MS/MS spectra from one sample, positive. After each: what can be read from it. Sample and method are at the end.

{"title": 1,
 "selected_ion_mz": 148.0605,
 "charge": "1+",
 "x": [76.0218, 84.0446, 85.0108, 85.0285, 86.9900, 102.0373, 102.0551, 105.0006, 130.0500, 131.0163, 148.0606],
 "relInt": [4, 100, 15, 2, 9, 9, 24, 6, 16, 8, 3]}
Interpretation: [M+H]+ of glutamic acid (C5H9NO4); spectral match. NC(CCC(=O)O)C(=O)O Ambiguous: 3-hydroxypropionyl glycine (O=C(O)CNC(=O)CCO) fits too. RT 1.7 min.
Peak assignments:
148.0606 precursor
130.0500 C5H8NO3+ (H2O lost)
102.0551 C4H8NO2+ (CH2O2 lost)
85.0285 C4H5O2+ (CH5NO2 lost)
84.0446 C4H6NO+ (CH2O2 + H2O lost)

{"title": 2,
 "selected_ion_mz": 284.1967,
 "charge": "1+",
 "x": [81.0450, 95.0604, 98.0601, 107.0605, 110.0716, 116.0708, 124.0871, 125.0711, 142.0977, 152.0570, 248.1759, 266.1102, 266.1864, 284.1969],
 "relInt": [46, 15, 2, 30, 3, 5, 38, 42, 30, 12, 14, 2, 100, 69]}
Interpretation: Ion C14H26N3O3+, likely [M+H]+ of C14H25N3O3; structure open. (p = 1.00). RT 1.7 min.
Peak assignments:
284.1969 precursor
266.1864 C14H24N3O2+ (H2O lost)
248.1759 C14H22N3O+ (2 H2O lost)
142.0977 C6H12N3O+
125.0711 C6H9N2O+
124.0871 C6H10N3+
116.0708 C5H10NO2+
107.0605 C6H7N2+
95.0604 C5H7N2+
81.0450 C4H5N2+
Candidates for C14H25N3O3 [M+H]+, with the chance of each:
CCCCCC(O)CC(=O)NC(CO)Cc1cnc[nH]1 (in silico): 0.07
CCC(O)CCCCC(=O)NC(CO)Cc1cnc[nH]1 (in silico): 0.03
O=C(CCCCCCCO)NC(CO)Cc1cnc[nH]1 (in silico): 0.03
not listed: 0.87

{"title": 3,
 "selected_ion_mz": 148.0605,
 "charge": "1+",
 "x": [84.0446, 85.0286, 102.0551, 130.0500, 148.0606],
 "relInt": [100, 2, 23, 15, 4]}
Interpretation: C5H9NO4, seen as [M+H]+; assigned to glutamic acid, NC(CCC(=O)O)C(=O)O. (p = 0.94). RT 1.4 min.
Peak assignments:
148.0606 precursor
130.0500 C5H8NO3+ (H2O lost)
102.0551 C4H8NO2+ (CH2O2 lost)
84.0446 C4H6NO+ (CH2O2 + H2O lost)
Candidates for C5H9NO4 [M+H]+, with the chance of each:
glutamic acid, NC(CCC(=O)O)C(=O)O: 0.94
not listed: 0.06

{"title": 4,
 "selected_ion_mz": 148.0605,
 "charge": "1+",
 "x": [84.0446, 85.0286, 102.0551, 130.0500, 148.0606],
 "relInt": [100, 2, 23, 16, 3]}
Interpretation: C5H9NO4, seen as [M+H]+; assigned to glutamic acid, NC(CCC(=O)O)C(=O)O. Likely class: Carboxylic acids and derivatives. (p = 0.94). RT 1.3 min.
Peak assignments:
148.0606 precursor
130.0500 C5H8NO3+ (H2O lost)
102.0551 C4H8NO2+ (CH2O2 lost)
84.0446 C4H6NO+ (CH2O2 + H2O lost)
Candidates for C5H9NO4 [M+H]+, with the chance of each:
glutamic acid, NC(CCC(=O)O)C(=O)O: 0.94
not listed: 0.06

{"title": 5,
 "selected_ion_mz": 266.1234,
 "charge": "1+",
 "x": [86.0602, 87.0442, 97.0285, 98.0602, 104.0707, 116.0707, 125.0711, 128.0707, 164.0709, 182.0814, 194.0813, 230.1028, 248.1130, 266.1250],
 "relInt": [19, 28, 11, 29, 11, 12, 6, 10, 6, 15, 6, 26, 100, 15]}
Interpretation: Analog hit: a known compound | O=CC(NCC(O)C(O)CO)C(O)C(O)C(O)CO | [M+H]+ | delta -18.0106 | -H2O. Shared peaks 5, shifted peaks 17. That gives C10H20NO7+. The formula is firmer than the structure. RT 1.3 min.
Peak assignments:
266.1250 precursor
248.1130 C10H18NO6+ (H2O lost)
230.1028 C10H16NO5+ (2 H2O lost)
194.0813 C10H12NO3+ (H8O4 lost)
182.0814 C9H12NO3+ (CH8O4 lost)
164.0709 C9H10NO2+
128.0707 C6H10NO2+
116.0707 C5H10NO2+
104.0707 C4H10NO2+
98.0602 C5H8NO+
97.0285 C5H5O2+
87.0442 C4H7O2+
86.0602 C4H8NO+

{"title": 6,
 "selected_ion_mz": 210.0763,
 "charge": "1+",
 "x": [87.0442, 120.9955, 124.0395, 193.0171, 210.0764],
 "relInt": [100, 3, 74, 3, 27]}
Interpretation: Ion formula C10H12NO4+; adduct and structure open. (p = 1.00). RT 1.7 min.
Peak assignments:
210.0764 precursor
124.0395 C6H6NO2+ (C4H6O2 lost)
87.0442 C4H7O2+

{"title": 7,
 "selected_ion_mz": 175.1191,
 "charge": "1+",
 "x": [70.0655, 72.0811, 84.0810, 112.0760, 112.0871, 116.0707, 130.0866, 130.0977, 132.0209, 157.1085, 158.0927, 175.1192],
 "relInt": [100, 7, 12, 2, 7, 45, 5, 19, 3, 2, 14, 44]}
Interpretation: Ion formula C6H15N4O2+; adduct and structure open. Likely class: Carboxylic acids and derivatives. (p = 1.00). RT 1.3 min.
Peak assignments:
175.1192 precursor
158.0927 C6H12N3O2+ (NH3 lost)
130.0977 C5H12N3O+ (CH3NO lost)
116.0707 C5H10NO2+ (CH5N3 lost)
112.0871 C5H10N3+ (CH5NO2 lost)
84.0810 C5H10N+ (CH5N3O2 lost)
72.0811 C4H10N+
70.0655 C4H8N+

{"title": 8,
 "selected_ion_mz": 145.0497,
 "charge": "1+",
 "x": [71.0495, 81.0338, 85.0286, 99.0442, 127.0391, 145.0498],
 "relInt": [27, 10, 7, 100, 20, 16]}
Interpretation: Ion formula C6H9O4+; adduct and structure open. (p = 1.00). RT 1.6 min.
Peak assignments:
145.0498 precursor
127.0391 C6H7O3+ (H2O lost)
99.0442 C5H7O2+ (CH2O2 lost)
85.0286 C4H5O2+ (C2H4O2 lost)
81.0338 C5H5O+ (CH2O2 + H2O lost)
71.0495 C4H7O+ (C2H2O3 lost)

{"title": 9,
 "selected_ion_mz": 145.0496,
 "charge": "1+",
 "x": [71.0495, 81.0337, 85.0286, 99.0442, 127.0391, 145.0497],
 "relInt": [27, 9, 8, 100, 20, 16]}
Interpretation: Ion formula C6H9O4+; adduct and structure open. (p = 1.00). RT 1.5 min.
Peak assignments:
145.0497 precursor
127.0391 C6H7O3+ (H2O lost)
99.0442 C5H7O2+ (CH2O2 lost)
85.0286 C4H5O2+ (C2H4O2 lost)
81.0337 C5H5O+ (CH2O2 + H2O lost)
71.0495 C4H7O+ (C2H2O3 lost)

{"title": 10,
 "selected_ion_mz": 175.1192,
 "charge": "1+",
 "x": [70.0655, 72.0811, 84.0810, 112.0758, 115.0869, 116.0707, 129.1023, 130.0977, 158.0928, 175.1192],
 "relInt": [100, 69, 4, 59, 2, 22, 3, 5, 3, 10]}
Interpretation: Ion formula C6H15N4O2+; adduct and structure open. Likely class: Carboxylic acids and derivatives. (p = 1.00). RT 1.2 min.
Peak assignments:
175.1192 precursor
130.0977 C5H12N3O+ (CH3NO lost)
116.0707 C5H10NO2+ (CH5N3 lost)
72.0811 C4H10N+
70.0655 C4H8N+

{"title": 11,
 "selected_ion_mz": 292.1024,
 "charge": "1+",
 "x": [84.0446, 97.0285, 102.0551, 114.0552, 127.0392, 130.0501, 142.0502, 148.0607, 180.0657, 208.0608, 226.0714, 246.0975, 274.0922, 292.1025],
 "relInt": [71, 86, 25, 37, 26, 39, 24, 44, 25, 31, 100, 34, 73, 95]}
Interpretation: Level 3: related to the [M+H]+ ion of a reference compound, O=CC(NC(CCC(=O)O)C(=O)O)C(O)C(O)C(O)CO, with -H2O (-18.0106 Da). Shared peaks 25, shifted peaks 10. That gives C11H18NO8+. The scaffold is a hypothesis. RT 1.5 min.
Peak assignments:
292.1025 precursor
274.0922 C11H16NO7+ (H2O lost)
246.0975 C10H16NO6+ (CH2O2 lost)
226.0714 C10H12NO5+ (CH6O3 lost)
208.0608 C10H10NO4+ (CH8O4 lost)
180.0657 C9H10NO3+
148.0607 C5H10NO4+
142.0502 C6H8NO3+
130.0501 C5H8NO3+
127.0392 C6H7O3+
114.0552 C5H8NO2+
102.0551 C4H8NO2+
97.0285 C5H5O2+
84.0446 C4H6NO+

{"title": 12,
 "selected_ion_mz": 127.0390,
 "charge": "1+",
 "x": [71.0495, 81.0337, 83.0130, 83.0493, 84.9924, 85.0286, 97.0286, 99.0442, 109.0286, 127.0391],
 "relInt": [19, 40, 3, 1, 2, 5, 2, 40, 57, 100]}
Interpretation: Ion formula C6H7O3+; adduct and structure open. (p = 1.00). RT 1.7 min.
Peak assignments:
127.0391 precursor
109.0286 C6H5O2+ (H2O lost)
99.0442 C5H7O2+ (CO lost)
85.0286 C4H5O2+ (C2H2O lost)
83.0130 C4H3O2+ (C2H4O lost)
81.0337 C5H5O+ (CH2O2 lost)
71.0495 C4H7O+ (C2O2 lost)

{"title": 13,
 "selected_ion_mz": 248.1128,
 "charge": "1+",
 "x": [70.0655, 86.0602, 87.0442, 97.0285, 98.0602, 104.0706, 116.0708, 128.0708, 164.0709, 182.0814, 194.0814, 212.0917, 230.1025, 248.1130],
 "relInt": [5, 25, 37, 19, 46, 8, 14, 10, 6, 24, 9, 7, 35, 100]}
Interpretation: Ion formula C10H18NO6+; adduct and structure open. Likely class: Carboxylic acids and derivatives. (p = 1.00). RT 1.1 min.
Peak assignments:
248.1130 precursor
230.1025 C10H16NO5+ (H2O lost)
212.0917 C10H14NO4+ (2 H2O lost)
194.0814 C10H12NO3+ (3 H2O lost)
182.0814 C9H12NO3+ (CH6O3 lost)
164.0709 C9H10NO2+ (CH8O4 lost)
128.0708 C6H10NO2+
116.0708 C5H10NO2+
104.0706 C4H10NO2+
98.0602 C5H8NO+
97.0285 C5H5O2+
87.0442 C4H7O2+
86.0602 C4H8NO+
70.0655 C4H8N+

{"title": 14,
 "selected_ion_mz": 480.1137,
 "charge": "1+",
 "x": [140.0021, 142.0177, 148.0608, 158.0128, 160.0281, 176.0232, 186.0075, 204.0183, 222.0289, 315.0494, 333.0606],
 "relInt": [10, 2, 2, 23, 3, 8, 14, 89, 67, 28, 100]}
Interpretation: No annotation. RT 1.4 min.

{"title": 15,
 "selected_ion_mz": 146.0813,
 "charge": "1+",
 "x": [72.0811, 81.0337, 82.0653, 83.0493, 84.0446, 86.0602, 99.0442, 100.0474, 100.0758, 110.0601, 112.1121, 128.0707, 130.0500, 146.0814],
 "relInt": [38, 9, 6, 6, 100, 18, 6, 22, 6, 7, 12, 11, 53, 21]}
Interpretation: Ion formula C6H12NO3+; adduct and structure open. (p = 0.95). RT 1.3 min.
Peak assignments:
146.0814 precursor
130.0500 C5H8NO3+ (CH4 lost)
128.0707 C6H10NO2+ (H2O lost)
110.0601 C6H8NO+ (2 H2O lost)
100.0758 C5H10NO+ (CH2O2 lost)
99.0442 C5H7O2+ (CH5NO lost)
86.0602 C4H8NO+ (C2H4O2 lost)
84.0446 C4H6NO+ (C2H6O2 lost)
83.0493 C5H7O+ (CH5NO2 lost)
82.0653 C5H8N+ (CH2O2 + H2O lost)
81.0337 C5H5O+ (CH7NO2 lost)
72.0811 C4H10N+ (C2H2O3 lost)

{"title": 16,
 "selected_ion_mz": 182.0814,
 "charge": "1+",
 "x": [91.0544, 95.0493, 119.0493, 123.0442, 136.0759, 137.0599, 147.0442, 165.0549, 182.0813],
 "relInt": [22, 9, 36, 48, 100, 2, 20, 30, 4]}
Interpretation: Ion formula C9H12NO3+; adduct and structure open. Likely class: Carboxylic acids and derivatives. (p = 1.00). RT 1.2 min.
Peak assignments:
182.0813 precursor
165.0549 C9H9O3+ (NH3 lost)
147.0442 C9H7O2+ (H2O + NH3 lost)
136.0759 C8H10NO+ (CH2O2 lost)
123.0442 C7H7O2+ (C2H5NO lost)
119.0493 C8H7O+ (CH5NO2 lost)
95.0493 C6H7O+ (C3H5NO2 lost)
91.0544 C7H7+ (C2H5NO3 lost)

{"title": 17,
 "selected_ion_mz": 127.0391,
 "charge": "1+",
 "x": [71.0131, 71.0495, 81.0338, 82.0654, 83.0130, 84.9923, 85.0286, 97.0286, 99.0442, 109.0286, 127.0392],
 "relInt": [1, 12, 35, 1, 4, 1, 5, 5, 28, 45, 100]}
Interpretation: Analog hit: a known compound | Cc1cc(O)c(C)o1 | [M+H]+ | delta +13.9793 | +O -H2. (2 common, 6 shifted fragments) So [M+H]+ of C6H6O3. Probably CH2 oxidized to a carbonyl; the site is not known. The scaffold is a hypothesis. RT 1.2 min.
Peak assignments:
127.0392 precursor
109.0286 C6H5O2+ (H2O lost)
99.0442 C5H7O2+ (CO lost)
85.0286 C4H5O2+ (C2H2O lost)
84.9923 C3HO3+ (C3H6 lost)
83.0130 C4H3O2+ (C2H4O lost)
81.0338 C5H5O+ (CH2O2 lost)
71.0495 C4H7O+ (C2O2 lost)
71.0131 C3H3O2+ (C3H4O lost)

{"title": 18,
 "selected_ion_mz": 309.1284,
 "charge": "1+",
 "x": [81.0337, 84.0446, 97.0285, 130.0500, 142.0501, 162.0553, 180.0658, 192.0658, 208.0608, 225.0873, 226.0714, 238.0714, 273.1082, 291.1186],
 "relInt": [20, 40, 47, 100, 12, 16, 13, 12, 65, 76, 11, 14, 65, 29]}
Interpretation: Ion C11H21N2O8+, likely [M+H]+ of C11H20N2O8; structure open. Likely class: Carboxylic acids and derivatives. (p = 0.99). RT 1.3 min.
Peak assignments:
291.1186 C11H19N2O7+ (H2O lost)
273.1082 C11H17N2O6+ (2 H2O lost)
238.0714 C11H12NO5+ (H9NO3 lost)
226.0714 C10H12NO5+ (CH9NO3 lost)
225.0873 C10H13N2O4+ (CH8O4 lost)
208.0608 C10H10NO4+
192.0658 C10H10NO3+
180.0658 C9H10NO3+
162.0553 C9H8NO2+
142.0501 C6H8NO3+
130.0500 C5H8NO3+
97.0285 C5H5O2+
84.0446 C4H6NO+
81.0337 C5H5O+
Candidates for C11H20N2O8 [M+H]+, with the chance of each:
NC(=O)CCC(NCC(=O)C(O)C(O)C(O)CO)C(=O)O: 0.45
NC(=O)CCC(NC(C=O)C(O)C(O)C(O)CO)C(=O)O (in silico): 0.03
not listed: 0.52

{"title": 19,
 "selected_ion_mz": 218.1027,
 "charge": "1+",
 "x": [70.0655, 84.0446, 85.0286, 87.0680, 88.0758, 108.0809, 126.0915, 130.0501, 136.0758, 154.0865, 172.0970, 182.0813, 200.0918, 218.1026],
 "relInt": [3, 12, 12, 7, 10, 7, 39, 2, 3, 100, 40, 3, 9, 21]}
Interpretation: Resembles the [M+H]+ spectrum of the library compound (CC(NC(CCC(=O)O)C(=O)O)C(=O)O, m/z 220.0816); the precursor differs by +CH2 -O. 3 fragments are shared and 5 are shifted. Ion C9H16NO5+, neutral C9H15NO5. Treat the relationship as a lead only. RT 1.7 min.
Peak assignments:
218.1026 precursor
200.0918 C9H14NO4+ (H2O lost)
182.0813 C9H12NO3+ (2 H2O lost)
172.0970 C8H14NO3+ (CH2O2 lost)
154.0865 C8H12NO2+ (CH2O2 + H2O lost)
126.0915 C7H12NO+ (C2H4O4 lost)
108.0809 C7H10N+
88.0758 C4H10NO+
85.0286 C4H5O2+
84.0446 C4H6NO+

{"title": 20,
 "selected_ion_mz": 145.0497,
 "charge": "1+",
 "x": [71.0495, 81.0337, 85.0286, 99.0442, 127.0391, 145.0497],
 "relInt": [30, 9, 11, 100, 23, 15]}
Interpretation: Ion formula C6H9O4+; adduct and structure open. (p = 1.00). RT 1.3 min.
Peak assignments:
145.0497 precursor
127.0391 C6H7O3+ (H2O lost)
99.0442 C5H7O2+ (CH2O2 lost)
85.0286 C4H5O2+ (C2H4O2 lost)
81.0337 C5H5O+ (CH2O2 + H2O lost)
71.0495 C4H7O+ (C2H2O3 lost)

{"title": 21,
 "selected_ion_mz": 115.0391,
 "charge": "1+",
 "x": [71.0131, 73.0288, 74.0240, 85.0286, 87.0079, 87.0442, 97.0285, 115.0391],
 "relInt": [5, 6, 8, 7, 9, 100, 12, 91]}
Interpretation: Ion formula C5H7O3+; adduct and structure open. (p = 1.00). RT 1.6 min.
Peak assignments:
115.0391 precursor
97.0285 C5H5O2+ (H2O lost)
87.0442 C4H7O2+ (CO lost)
87.0079 C3H3O3+ (C2H4 lost)
85.0286 C4H5O2+ (CH2O lost)
73.0288 C3H5O2+ (C2H2O lost)
71.0131 C3H3O2+ (C2H4O lost)

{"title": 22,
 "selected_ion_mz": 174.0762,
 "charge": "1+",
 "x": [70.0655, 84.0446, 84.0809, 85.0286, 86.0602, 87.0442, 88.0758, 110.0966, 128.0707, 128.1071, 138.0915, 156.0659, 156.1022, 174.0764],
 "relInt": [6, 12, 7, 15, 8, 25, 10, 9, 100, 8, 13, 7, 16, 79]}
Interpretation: Ion formula C7H12NO4+; adduct and structure open. (p = 1.00). RT 1.1 min.
Peak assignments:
174.0764 precursor
156.0659 C7H10NO3+ (H2O lost)
128.0707 C6H10NO2+ (CH2O2 lost)
88.0758 C4H10NO+ (C3H2O3 lost)
87.0442 C4H7O2+ (C3H5NO2 lost)
86.0602 C4H8NO+ (C3H4O3 lost)
85.0286 C4H5O2+ (C3H7NO2 lost)
84.0809 C5H10N+ (C2H2O4 lost)
84.0446 C4H6NO+ (C3H6O3 lost)
70.0655 C4H8N+

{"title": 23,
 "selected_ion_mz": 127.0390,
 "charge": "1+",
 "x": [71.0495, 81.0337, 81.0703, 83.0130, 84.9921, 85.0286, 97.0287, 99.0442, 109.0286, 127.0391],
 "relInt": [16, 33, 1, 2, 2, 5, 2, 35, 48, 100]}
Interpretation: Ion formula C6H7O3+; adduct and structure open. (p = 1.00). RT 1.4 min.
Peak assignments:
127.0391 precursor
109.0286 C6H5O2+ (H2O lost)
99.0442 C5H7O2+ (CO lost)
97.0287 C5H5O2+ (CH2O lost)
85.0286 C4H5O2+ (C2H2O lost)
84.9921 C3HO3+ (C3H6 lost)
81.0337 C5H5O+ (CH2O2 lost)
71.0495 C4H7O+ (C2O2 lost)

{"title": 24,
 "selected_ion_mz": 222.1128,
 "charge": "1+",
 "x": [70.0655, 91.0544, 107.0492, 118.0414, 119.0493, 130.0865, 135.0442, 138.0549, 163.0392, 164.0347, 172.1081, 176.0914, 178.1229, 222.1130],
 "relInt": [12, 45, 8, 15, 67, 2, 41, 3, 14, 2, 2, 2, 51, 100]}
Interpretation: Ion formula C12H16NO3+; adduct and structure open. (p = 1.00). RT 1.6 min.
Peak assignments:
222.1130 precursor
178.1229 C11H16NO+ (CO2 lost)
163.0392 C9H7O3+ (C3H9N lost)
135.0442 C8H7O2+ (C4H9NO lost)
119.0493 C8H7O+
118.0414 C8H6O+•
107.0492 C7H7O+
91.0544 C7H7+
70.0655 C4H8N+

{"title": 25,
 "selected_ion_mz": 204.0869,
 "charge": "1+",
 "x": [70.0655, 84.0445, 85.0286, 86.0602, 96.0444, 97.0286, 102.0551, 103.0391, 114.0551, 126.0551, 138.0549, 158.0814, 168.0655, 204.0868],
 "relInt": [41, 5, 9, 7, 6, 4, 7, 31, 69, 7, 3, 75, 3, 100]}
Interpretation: Ion formula C8H14NO5+; adduct and structure open. Likely class: Carboxylic acids and derivatives. (p = 1.00). RT 1.7 min.
Peak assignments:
204.0868 precursor
158.0814 C7H12NO3+ (CH2O2 lost)
126.0551 C6H8NO2+ (C2H6O3 lost)
114.0551 C5H8NO2+ (C3H6O3 lost)
103.0391 C4H7O3+
102.0551 C4H8NO2+
97.0286 C5H5O2+
96.0444 C5H6NO+
86.0602 C4H8NO+
85.0286 C4H5O2+
84.0445 C4H6NO+
70.0655 C4H8N+

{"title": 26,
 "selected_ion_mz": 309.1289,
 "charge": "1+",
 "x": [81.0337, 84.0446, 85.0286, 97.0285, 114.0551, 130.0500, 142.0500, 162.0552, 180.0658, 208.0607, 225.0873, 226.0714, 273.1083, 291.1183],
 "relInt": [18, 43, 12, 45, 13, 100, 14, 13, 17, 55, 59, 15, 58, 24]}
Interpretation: Ion C11H21N2O8+, likely [M+H]+ of C11H20N2O8; structure open. Likely class: Carboxylic acids and derivatives. (p = 0.97). RT 1.6 min.
Peak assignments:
291.1183 C11H19N2O7+ (H2O lost)
273.1083 C11H17N2O6+ (2 H2O lost)
226.0714 C10H12NO5+ (CH9NO3 lost)
225.0873 C10H13N2O4+ (CH8O4 lost)
208.0607 C10H10NO4+
180.0658 C9H10NO3+
162.0552 C9H8NO2+
142.0500 C6H8NO3+
130.0500 C5H8NO3+
114.0551 C5H8NO2+
97.0285 C5H5O2+
85.0286 C4H5O2+
84.0446 C4H6NO+
81.0337 C5H5O+
Candidates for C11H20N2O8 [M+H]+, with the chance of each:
NC(=O)CCC(NCC(=O)C(O)C(O)C(O)CO)C(=O)O: 0.45
NC(=O)CCC(NC(C=O)C(O)C(O)C(O)CO)C(=O)O (in silico): 0.03
not listed: 0.52

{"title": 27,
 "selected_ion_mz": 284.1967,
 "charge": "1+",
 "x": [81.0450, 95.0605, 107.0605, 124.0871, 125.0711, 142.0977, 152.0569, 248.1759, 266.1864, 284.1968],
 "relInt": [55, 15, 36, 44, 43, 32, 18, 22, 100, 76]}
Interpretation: Ion C14H26N3O3+, likely [M+H]+ of C14H25N3O3; structure open. (p = 1.00). RT 1.4 min.
Peak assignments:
284.1968 precursor
266.1864 C14H24N3O2+ (H2O lost)
248.1759 C14H22N3O+ (2 H2O lost)
142.0977 C6H12N3O+
125.0711 C6H9N2O+
124.0871 C6H10N3+
107.0605 C6H7N2+
95.0605 C5H7N2+
81.0450 C4H5N2+
Candidates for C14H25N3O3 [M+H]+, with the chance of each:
CCCCCC(O)CC(=O)NC(CO)Cc1cnc[nH]1 (in silico): 0.07
CCC(O)CCCCC(=O)NC(CO)Cc1cnc[nH]1 (in silico): 0.03
O=C(CCCCCCCO)NC(CO)Cc1cnc[nH]1 (in silico): 0.03
not listed: 0.87

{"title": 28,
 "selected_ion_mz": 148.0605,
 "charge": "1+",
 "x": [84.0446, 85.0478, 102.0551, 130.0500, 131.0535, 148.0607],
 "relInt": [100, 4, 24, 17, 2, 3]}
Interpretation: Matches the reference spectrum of glutamic acid. Formula C5H9NO4, ion [M+H]+, structure NC(CCC(=O)O)C(=O)O. Regioisomers cannot be ruled out by MS2. RT 1.6 min.
Peak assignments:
148.0607 precursor
130.0500 C5H8NO3+ (H2O lost)
102.0551 C4H8NO2+ (CH2O2 lost)
84.0446 C4H6NO+ (CH2O2 + H2O lost)

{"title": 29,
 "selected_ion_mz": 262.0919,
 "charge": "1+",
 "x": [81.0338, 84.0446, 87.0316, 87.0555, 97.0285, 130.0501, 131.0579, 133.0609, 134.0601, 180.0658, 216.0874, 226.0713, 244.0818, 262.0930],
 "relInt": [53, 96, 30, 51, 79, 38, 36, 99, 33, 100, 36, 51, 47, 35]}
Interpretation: Ion formula C10H16NO7+; adduct and structure open. (p = 0.94). RT 1.2 min.
Peak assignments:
262.0930 precursor
244.0818 C10H14NO6+ (H2O lost)
226.0713 C10H12NO5+ (2 H2O lost)
216.0874 C9H14NO5+ (CH2O2 lost)
180.0658 C9H10NO3+ (CH6O4 lost)
134.0601 C8H8NO+
130.0501 C5H8NO3+
97.0285 C5H5O2+
84.0446 C4H6NO+
81.0338 C5H5O+

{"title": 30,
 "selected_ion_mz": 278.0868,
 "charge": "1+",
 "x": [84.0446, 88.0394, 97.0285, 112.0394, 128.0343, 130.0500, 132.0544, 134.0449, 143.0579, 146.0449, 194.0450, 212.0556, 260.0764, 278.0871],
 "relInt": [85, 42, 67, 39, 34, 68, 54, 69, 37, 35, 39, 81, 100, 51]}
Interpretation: Ion formula C10H16NO8+; adduct and structure open. Likely class: Carboxylic acids and derivatives. (p = 0.98). RT 1.5 min.
Peak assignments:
278.0871 precursor
260.0764 C10H14NO7+ (H2O lost)
212.0556 C9H10NO5+ (CH6O3 lost)
194.0450 C9H8NO4+ (CH8O4 lost)
146.0449 C5H8NO4+
134.0449 C4H8NO4+
130.0500 C5H8NO3+
128.0343 C5H6NO3+
112.0394 C5H6NO2+
97.0285 C5H5O2+
88.0394 C3H6NO2+
84.0446 C4H6NO+

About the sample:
Organism: Solanum lycopersicum
MS platform: Q Exactive
Study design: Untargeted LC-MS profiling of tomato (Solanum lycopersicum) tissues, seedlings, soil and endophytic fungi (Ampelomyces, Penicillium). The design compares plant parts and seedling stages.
This injection: extract: methanol-water (1:1); material: Endocarp; method: Scherzo column, positive ESI, Q Exactive
Title: Tomato Endophyte Positive Mode
